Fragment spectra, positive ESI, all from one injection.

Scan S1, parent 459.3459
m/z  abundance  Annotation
107.0838  10  C8H11+
119.0842  14  C9H11+
121.0997  10  C9H13+
133.1014  12  C10H13+
145.0982  11
147.1168  13  C11H15+
159.1126  13
165.0905  9
175.1479  45  C13H19+
177.1617  15  C13H21+
187.1470  14  C14H19+
189.1608  19
201.1635  38  C15H21+
203.1783  16  C15H23+
205.1584  28  C14H21O+
247.1702  9  C16H23O2+
317.2508  10
377.3147  10
395.3351  10
413.3404  100  C28H45O2+ loss of CH2O2
414.3472  25
423.3133  11
Annotation: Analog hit: Hederagenin | CC1(C)CCC2(C(=O)O)CCC3(C)C(=CCC4C5(C)CCC(O)C(C)(CO)C5CCC43C)C2C1 | [M+H]+ | delta -14.0157 | -CH2. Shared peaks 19, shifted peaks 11. So [M+H]+ of C29H46O4. The link is tentative. Retention time: 6.6 min.

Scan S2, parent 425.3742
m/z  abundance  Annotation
95.0834  24
107.0858  28  C8H11+
109.0993  45  C8H13+
119.0833  26
121.0977  25
123.1146  71
133.1001  34  C10H13+
135.1146  35
147.1150  34  C11H15+
149.1329  24  C11H17+
159.1160  31  C12H15+
161.1306  25  C12H17+
173.1314  26  C13H17+
185.1320  23  C14H17+
187.1469  30  C14H19+
201.1626  26  C15H21+
215.1786  45  C16H23+
227.1784  42  C17H23+ loss of C13H26O
229.1935  100  C17H25+ loss of C13H24O
241.1929  85  C18H25+ loss of C12H24O
255.2101  24  C19H27+ loss of C11H22O
407.3652  26  C30H47+ loss of H2O
Annotation: Composition C30H49O+; not identified further. Likely class: Prenol lipids. Estimated probability 1.00. Retention time: 7.8 min.

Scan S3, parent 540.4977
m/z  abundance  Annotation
109.1001  10  C8H13+
121.1007  12  C9H13+
212.2363  56  C14H30N+
219.2096  21  C16H27+
226.2551  20
237.2205  18  C16H29O+
276.2663  10  C19H34N+
446.4666  47  C31H60N+ loss of C2H6O4
447.4741  20
448.4884  12  C31H62N+ loss of C2H4O4
458.4686  30  C32H60N+ loss of CH6O4
459.4695  10
476.4832  42  C32H62NO+ loss of CH2O2 + H2O
477.4819  18
492.4069  13
492.4744  100  C32H62NO2+ loss of CH4O2
493.4828  43
504.4724  35  C33H62NO2+ loss of 2 H2O
505.4607  17  C33H61O3+ loss of H2O + NH3
522.3918  11
522.4863  83  C33H64NO3+ loss of H2O
523.4895  62
Annotation: Composition C33H66NO4+; not identified further. Estimated probability 0.99. Retention time: 7.9 min.

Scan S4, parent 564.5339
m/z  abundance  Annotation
95.0860  16  C7H11+
135.1202  7
147.1063  7
195.1779  10
226.9474  7
252.2715  8
254.2813  10  C17H36N+
263.2522  8
264.2338  7
264.2688  100  C18H34N+
265.2661  15
266.2785  51
267.2746  7
282.2784  10  C18H36NO+
284.2921  96  C18H38NO+
285.2950  15
302.2987  8
528.5090  13  C36H66NO+ loss of 2 H2O
546.4583  8
546.5169  44  C36H68NO2+ loss of H2O
547.5107  16
562.5555  8
Annotation: Fragments are those of a ceramide. Mass fits Cer 18:1;O2/18:1, C36H69NO3, as [M+H]+. Retention time: 9.3 min.

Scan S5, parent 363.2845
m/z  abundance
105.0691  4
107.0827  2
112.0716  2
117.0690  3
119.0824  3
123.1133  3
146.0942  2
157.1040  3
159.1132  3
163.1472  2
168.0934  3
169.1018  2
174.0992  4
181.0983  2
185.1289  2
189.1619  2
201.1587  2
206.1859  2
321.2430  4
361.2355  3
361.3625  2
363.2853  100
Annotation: Unassigned. Retention time: 7.5 min.

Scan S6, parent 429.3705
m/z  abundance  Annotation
135.0800  6  C9H11O+
137.0966  6  C9H13O+
149.0939  15  C10H13O+
159.1145  5  C12H15+
163.1091  16
165.0893  100  C10H13O2+
166.0912  9
173.1338  5
175.1100  6  C12H15O+
177.0911  27  C11H13O2+
177.1257  6  C12H17O+
187.1117  6  C13H15O+
189.1214  4
191.1049  24  C12H15O2+
192.1103  5
201.1300  8
203.1441  4
205.1223  21  C13H17O2+
215.1412  4
219.1371  14  C14H19O2+
233.1522  9  C15H21O2+ loss of C14H28
247.1712  5
Annotation: Composition C29H49O2+; not identified further. Likely class: Prenol lipids. Estimated probability 0.99. Retention time: 8.9 min.
Structure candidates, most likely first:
Cc1c(C)c2c(c(C)c1O)C=CC(C)(CCCC(C)CCCC(C)CCCC(C)C)O2 as [M+H]+: 0.12
Tocopherylquinone, CC1=C(C)C(=O)C(CCC(C)(O)CCCC(C)CCCC(C)CCCC(C)C)=C(C)C1=O as [M+H-H2O]+: 0.09
Cc1c(C)c2c(c(C)c1O)CCC(C)(CCCC(C)CCCC(C)CCCC(C)(C)O)O2 as [M+H-H2O]+: 0.04
13-hydroxy-alpha-tocopherol, Cc1c(C)c2c(c(C)c1O)CCC(C)(CCCC(C)CCCC(C)CCCC(C)CO)O2 as [M+H-H2O]+: 0.03
none of these: 0.72

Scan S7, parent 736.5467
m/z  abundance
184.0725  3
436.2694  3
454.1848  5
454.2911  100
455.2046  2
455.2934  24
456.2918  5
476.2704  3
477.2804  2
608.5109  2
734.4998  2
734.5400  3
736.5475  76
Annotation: Ion C44H75NNaO6+, likely [M+Na]+ of C44H75NO6; structure open. Likely class: Steroids and steroid derivatives. Estimated probability 0.94. Retention time: 9.0 min.
Structure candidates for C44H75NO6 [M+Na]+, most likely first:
CCCCCCCCC=CCCCCCCCC(=O)OC1CCC2(C)C(CCC3C2CC(O)C2(C)C(C(C)CCC(=O)NCC(=O)O)CCC32)C1 (in silico): 0.08
CCCCCCCCC=CCCCCCCCC(=O)OC1CC2C(CCC3CC(O)CCC32C)C2CCC(C(C)CCC(=O)NCC(=O)O)C12C (in silico): 0.05
CCCCCCCCC=CCCCCCCCC(=O)OC1CC2CC(O)CCC2(C)C2CCC3(C)C(C(C)CCC(=O)NCC(=O)O)CCC3C12 (in silico): 0.03
none of these: 0.84

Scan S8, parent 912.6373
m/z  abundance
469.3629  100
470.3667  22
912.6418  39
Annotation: [M+Na]+ of Hex2Cer 36:1;O2, C48H91NO13. Another ion of the same compound would help confirm this. Estimated probability 0.92. Retention time: 8.9 min.

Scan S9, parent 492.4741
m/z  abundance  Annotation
184.0690  3
224.2368  10  C15H30N+
226.2506  4
226.9457  3
228.2248  3
236.2359  54  C16H30N+
237.2216  6  C16H29O+
237.2426  11
250.2572  4
252.2635  12
254.2168  3
254.2487  17  C16H32NO+
264.2671  100  C18H34N+
265.2628  18
266.2765  3
282.2216  4
282.2783  15  C18H36NO+
414.2766  4
489.3066  10
490.3071  6
490.3657  4
490.4168  4
Annotation: ceramide; Cer 32:1;O2; C32H63NO3; [M+H-H2O]+. Retention time: 9.0 min.

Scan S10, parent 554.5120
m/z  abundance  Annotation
226.2521  44  C15H32N+
227.2551  9
250.2536  6  C17H32N+
252.2641  5
264.2673  10  C18H34N+
282.2782  6  C18H36NO+
460.4857  44  C32H62N+ loss of C2H6O4
461.4920  15
462.4961  8
472.4873  22  C33H62N+ loss of CH6O4
473.4904  8
490.4972  33  C33H64NO+ loss of CH2O2 + H2O
491.4998  12
506.4916  89  C33H64NO2+ loss of CH4O2
507.4936  33
508.4994  6
518.4907  47  C34H64NO2+ loss of 2 H2O
519.4946  19
520.4965  5
536.5018  100  C34H66NO3+ loss of H2O
537.5046  44
538.5076  8
Annotation: Ion C34H68NO4+, likely [M+H]+ of C34H67NO4; structure open. Likely class: Sphingolipids. Estimated probability 0.99. Retention time: 8.1 min.

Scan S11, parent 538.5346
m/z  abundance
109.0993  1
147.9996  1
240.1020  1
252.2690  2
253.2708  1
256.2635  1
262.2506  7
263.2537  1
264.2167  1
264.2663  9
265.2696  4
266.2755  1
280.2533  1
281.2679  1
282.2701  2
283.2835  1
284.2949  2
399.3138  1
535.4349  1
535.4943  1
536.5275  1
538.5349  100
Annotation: Not annotated. Retention time: 9.1 min.

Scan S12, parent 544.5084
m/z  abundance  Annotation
121.0947  3
129.0518  2
134.9998  4
140.0683  2
146.9855  3
147.1180  3
200.9460  2
216.9254  2
252.2254  3
252.2672  12  C17H34N+
253.2701  2
262.2557  7
264.2679  100  C18H34N+
265.2048  2
265.2695  18
282.2787  27  C18H36NO+
283.2673  3
445.3369  3
541.4899  2
541.5357  6
542.4783  3
542.5473  4
Annotation: Lipid: Cer 18:1;O2/18:2 (C36H67NO3, [M+H-H2O]+). Retention time: 9.1 min.

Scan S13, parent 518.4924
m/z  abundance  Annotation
126.0190  4
236.2400  5
240.1586  4
250.1956  4
250.2497  9  C17H32N+
252.2646  8
253.2681  3
254.2472  3
262.2530  100  C18H32N+
263.2544  15
264.2652  33  C18H34N+
280.2294  4
280.2589  12
282.2478  5
282.2894  5
334.2790  4
459.2491  3
481.4884  4
486.2200  4
498.4619  3
515.4925  7
515.5305  11
Annotation: Fragments are those of a ceramide. Mass fits Cer 34:2;O2, C34H65NO3, as [M+H-H2O]+. Retention time: 9.1 min.

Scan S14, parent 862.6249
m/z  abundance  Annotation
252.2680  8  C17H34N+
256.2627  2  C16H34NO+
264.2668  100  C18H34N+
265.2703  20
282.2762  15  C18H36NO+
283.2848  3
490.4993  4  C33H64NO+
502.4957  7  C34H64NO+
503.4987  3
504.5101  2
520.5060  35  C34H66NO2+
521.5104  12
844.6248  4
845.6112  2
Annotation: Lipid Hex2Cer 18:1;O2/16:0 (C46H87NO13, [M+H]+), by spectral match. (dihexosylceramide). Retention time: 8.4 min.

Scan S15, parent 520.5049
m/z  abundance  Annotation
252.2657  11  C17H34N+
253.2706  3
264.2660  100  C18H34N+
265.2690  19
282.2773  14  C18H36NO+
283.2796  4
Annotation: Composition C34H66NO2+; not identified further. Likely class: Sphingolipids. Estimated probability 1.00. Retention time: 9.4 min.

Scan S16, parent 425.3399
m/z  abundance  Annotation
95.0833  9
105.0674  6
107.0834  10
109.0996  15  C8H13+
119.0831  16
121.0991  13  C9H13+
133.0996  13  C10H13+
135.1152  11  C10H15+
147.1160  15  C11H15+
149.1308  9  C11H17+
161.1312  10  C12H17+
163.1482  10  C12H19+
175.1469  14  C13H19+
177.1637  23  C13H21+
189.1623  100  C14H21+
190.1655  15
191.1786  19  C14H23+
201.1628  29  C15H21+
203.1781  48  C15H23+
204.1817  9
215.1794  9  C16H23+
229.1936  7  C17H25+ loss of C12H20O2
Annotation: Composition C29H45O2+; not identified further. Likely class: Prenol lipids. Estimated probability 1.00. Retention time: 6.8 min.

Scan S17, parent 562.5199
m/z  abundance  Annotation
252.2677  12  C17H34N+
253.2725  2
262.2503  4  C18H32N+
264.2673  100  C18H34N+
265.2713  20
266.2744  2
282.2774  13  C18H36NO+
283.2840  4
Annotation: Level 3: Cer 18:1;O2/18:2 | C36H67NO3 | [M+H]+. Retention time: 9.1 min.

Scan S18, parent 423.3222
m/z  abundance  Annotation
95.0859  17  C7H11+
107.0829  18
109.0978  14
119.0834  27  C9H11+
121.1012  37  C9H13+
133.0943  27
145.0988  53
147.1166  29  C11H15+
149.1302  21  C11H17+
159.1151  43  C12H15+
161.1308  32  C12H17+
173.1316  29  C13H17+
175.1434  36
177.1629  48  C13H21+
187.1483  78  C14H19+
189.1646  37
191.1026  15
197.1315  18  C15H17+
201.1623  100  C15H21+
202.1676  21
233.1499  39
247.1715  53
Annotation: Composition C29H43O2+; not identified further. Estimated probability 0.94. Retention time: 7.5 min.

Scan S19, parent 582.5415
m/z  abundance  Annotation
250.2518  6  C17H32N+
251.2586  6
252.2693  10  C17H34N+
254.2823  44  C17H36N+
255.2857  7
264.2639  12
488.5156  26  C34H66N+ loss of C2H6O4
489.5226  8
490.5323  8  C34H68N+ loss of C2H4O4
500.5182  15  C35H66N+ loss of CH6O4
501.5240  6
518.5295  28  C35H68NO+ loss of CH2O2 + H2O
519.5322  11
534.5201  73  C35H68NO2+ loss of CH4O2
535.5198  36
536.5305  7
546.5223  35  C36H68NO2+ loss of 2 H2O
547.4844  8
547.5278  16
564.5339  100  C36H70NO3+ loss of H2O
565.5386  47
566.5406  10
Annotation: Ion C36H72NO4+, likely [M+H]+ of C36H71NO4; structure open. Likely class: Sphingolipids. Estimated probability 0.97. Retention time: 8.6 min.

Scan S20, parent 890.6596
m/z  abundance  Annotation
252.2715  7
264.2670  100  C18H34N+
265.2703  19
266.2749  2
282.2763  13  C18H36NO+
283.2796  2
429.3680  5  C29H49O2+
447.3465  3
518.5325  2
530.5318  8
531.5309  3
532.5468  2
548.5378  31  C36H70NO2+
549.5432  9
550.5449  3
872.6458  3
873.6605  2
Annotation: Ion C48H92NO13+, likely [M+H]+ of C48H91NO13; structure open. Likely class: Sphingolipids. Estimated probability 0.98. Retention time: 8.9 min.

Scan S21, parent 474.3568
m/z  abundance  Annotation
121.1008  18  C9H13+
133.0991  21  C10H13+
149.0969  28
149.1307  29  C11H17+
159.1164  21  C12H15+
161.1318  25  C12H17+
175.1475  29  C13H19+
177.1621  100  C13H21+
178.1675  19
185.1312  22  C14H17+
187.1469  21  C14H19+
189.1621  49  C14H21+
199.1467  35  C15H19+
203.1429  61  C14H19O+
203.1793  30  C15H23+
207.1031  22
217.1577  41  C15H21O+
231.1338  25
245.1518  44  C16H21O2+
263.1649  23  C16H23O3+
421.3052  19  C29H41O2+ loss of 2 H2O + NH3
439.3223  43  C29H43O3+ loss of H2O + NH3
Annotation: Composition C29H48NO4+; not identified further. Estimated probability 1.00. Retention time: 6.8 min.

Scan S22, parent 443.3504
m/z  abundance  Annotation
95.0832  7
105.0692  4
107.0840  6  C8H11+
109.0994  4  C8H13+
119.0828  3
121.0991  9  C9H13+
133.0999  4  C10H13+
135.1154  7  C10H15+
147.1158  4  C11H15+
149.1322  6  C11H17+
161.1320  4
163.1460  4
173.1333  3
175.1464  6  C13H19+
177.1625  100  C13H21+
178.1649  16
189.1638  21  C14H21+
190.1685  3
191.1787  4
201.1615  6  C15H21+
203.1780  26  C15H23+
204.1835  4
Annotation: Ion C29H47O3+, likely [M+H]+ of C29H46O3; structure open. Likely class: Prenol lipids. Estimated probability 0.86. Retention time: 6.9 min.

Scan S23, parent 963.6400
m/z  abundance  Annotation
216.0635  6
310.3063  6  C20H40NO+
341.3033  100
342.3069  23
343.3110  3
421.2683  11
464.3107  24
465.3151  8
482.3217  81
483.3253  19
484.3315  3
524.3677  2
546.3505  2
Annotation: Composition C46H97N2O14P2+; not identified further. Likely class: Glycerophospholipids. Estimated probability 0.95. Retention time: 6.4 min.

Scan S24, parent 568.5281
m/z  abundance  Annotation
135.1163  9  C10H15+
149.1326  8  C11H17+
177.1656  8
240.2671  28  C16H34N+
247.2419  23  C18H31+
264.2703  9
265.2557  12
271.2617  100  C17H35O2+
272.2650  20
474.5020  27  C33H64N+ loss of C2H6O4
475.5039  9
476.5139  8  C33H66N+ loss of C2H4O4
486.5018  10  C34H64N+ loss of CH6O4
504.5142  25  C34H66NO+ loss of CH2O2 + H2O
505.5153  11
520.5074  67  C34H66NO2+ loss of CH4O2
521.5118  26
532.5093  34  C35H66NO2+ loss of 2 H2O
533.5092  13
550.5191  86  C35H68NO3+ loss of H2O
551.5216  39
552.5240  11
Annotation: Ion C35H70NO4+, likely [M+H]+ of C35H69NO4; structure open. Estimated probability 0.97. Retention time: 8.4 min.

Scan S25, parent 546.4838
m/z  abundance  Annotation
111.0775  1  C5H12NaO+
142.1587  1  C9H20N+
206.8758  1
232.1503  1
252.2600  1
262.2515  1
264.2031  1
264.2649  4
265.2637  1
282.2654  1
283.2770  1
364.3922  2  C25H50N+ loss of C8H15NaO3
488.4266  1
516.4764  10  C32H63NNaO2+ loss of CH2O
517.4819  3
528.4890  1
530.5024  1
544.2742  3
544.4084  1
544.4747  1
544.5296  2
546.4832  100  precursor
Annotation: [M+Na]+ of Cer 33:1;O2, C33H65NO3. Another ion of the same compound would help confirm this. Estimated probability 0.92. Retention time: 9.2 min.

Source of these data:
Source given for the study: animalia
Instrument: maXis
Preparation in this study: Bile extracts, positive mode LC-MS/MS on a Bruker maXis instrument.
Method: positive mode LC-MS/MS, maXis
Material: bile
Data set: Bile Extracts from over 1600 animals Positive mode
